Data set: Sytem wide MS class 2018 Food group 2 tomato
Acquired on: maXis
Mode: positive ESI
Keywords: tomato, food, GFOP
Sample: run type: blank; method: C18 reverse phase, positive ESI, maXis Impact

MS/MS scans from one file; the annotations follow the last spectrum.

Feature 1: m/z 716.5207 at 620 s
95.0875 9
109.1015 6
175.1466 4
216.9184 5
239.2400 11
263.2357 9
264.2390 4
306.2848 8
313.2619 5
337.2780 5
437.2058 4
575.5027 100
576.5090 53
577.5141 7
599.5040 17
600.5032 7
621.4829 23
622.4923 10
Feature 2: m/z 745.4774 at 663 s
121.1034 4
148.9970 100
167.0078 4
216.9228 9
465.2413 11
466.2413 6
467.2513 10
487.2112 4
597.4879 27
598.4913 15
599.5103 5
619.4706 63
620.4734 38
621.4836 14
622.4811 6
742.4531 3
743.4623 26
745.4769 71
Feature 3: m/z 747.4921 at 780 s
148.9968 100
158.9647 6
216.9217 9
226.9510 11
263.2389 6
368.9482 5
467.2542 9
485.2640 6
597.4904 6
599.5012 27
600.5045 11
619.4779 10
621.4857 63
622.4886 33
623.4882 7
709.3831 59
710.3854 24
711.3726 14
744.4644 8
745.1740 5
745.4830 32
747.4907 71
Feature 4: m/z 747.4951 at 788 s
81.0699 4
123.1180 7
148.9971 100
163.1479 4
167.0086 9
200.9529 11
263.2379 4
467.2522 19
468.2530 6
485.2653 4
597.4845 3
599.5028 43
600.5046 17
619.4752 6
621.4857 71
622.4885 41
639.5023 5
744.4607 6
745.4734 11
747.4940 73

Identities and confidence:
1 (716.5207): PE 34:2, C39H74NO8P, [M+H]+; phosphatidylethanolamine by its class-specific fragments.
Annotated peaks: 109.1015 = C8H13+; 263.2357 = C18H31O+; 575.5027 = C37H67O4+; 576.5090 = C33H71NO4P+; 600.5032 = C38H66NO4+; 621.4829 = C34H70O7P+ (C5H5NO lost)
2 (745.4774): Likely formula C41H71O8P ([M+Na]+, ion C41H71NaO8P+). Class: Glycerophospholipids.
Candidates for C41H71O8P [M+Na]+, with the chance of each: 30% CCC=CCC=CCC=CCCCCCCCC(=O)OC(COC(=O)CCCCCCCC=CCC=CCCCCC)COP(=O)(O)OCC; 70% something else
Annotated peaks: 148.9970 = C2H7NaO4P+; 167.0078 = C2H9NaO5P+; 467.2513 = C23H41NaO6P+; 621.4836 = C39H66NaO4+; 745.4769 = precursor
3 (747.4921): [M+Na]+ of C41H73O8P: CCCCCC=CCC=CCCCCCCCC(=O)OCC(COP(=O)(O)OCC)OC(=O)CCCCCCCC=CCC=CCCCCC, or an isomer much like it. Class: Glycerophospholipids.
Candidates for C41H73O8P [M+Na]+, with the chance of each: 21% CCCCCC=CCC=CCCCCCCCC(=O)OCC(COP(=O)(O)OCC)OC(=O)CCCCCCCC=CCC=CCCCCC; 18% CCCCCC=CCC=CCC=CCC=CCCCC(=O)OC(COC(=O)CCCCCCCCCCCCCCC)COP(=O)(O)OCC; 4% CCC=CCC=CCC=CCC=CCCC(=O)OC(COC(=O)CCCCCCCCCCCCCCCCCCC)COP(=O)(O)OCC; 3% CCC=CCC=CCC=CCC=CCCCCCCCCCCC(=O)OC(COC(=O)CCCCCCCCCCC)COP(=O)(O)OCC; 54% something else
Annotated peaks: 148.9968 = C2H7NaO4P+; 263.2389 = C18H31O+; 747.4907 = precursor
4 (747.4951): Likely formula C41H73O8P ([M+Na]+, ion C41H73NaO8P+). Class: Glycerophospholipids.
Candidates for C41H73O8P [M+Na]+, with the chance of each: 30% CCCCCC=CCC=CCCCCCCCC(=O)OCC(COP(=O)(O)OCC)OC(=O)CCCCCCCC=CCC=CCCCCC; 7% CCCC=CCC=CCCCCCCCC(=O)OCC(COP(=O)(O)OCC)OC(=O)CCCCCCCCCC=CCC=CCCCCC; 3% CCCCC=CCC=CCCCCCCCC(=O)OCC(COP(=O)(O)OCC)OC(=O)CCCCCCCC=CCC=CCCCCCC; 60% something else
Annotated peaks: 123.1180 = C9H15+; 148.9971 = C2H7NaO4P+; 163.1479 = C12H19+; 167.0086 = C2H9NaO5P+; 467.2522 = C23H41NaO6P+; 639.5023 = C41H67O5+; 747.4940 = precursor
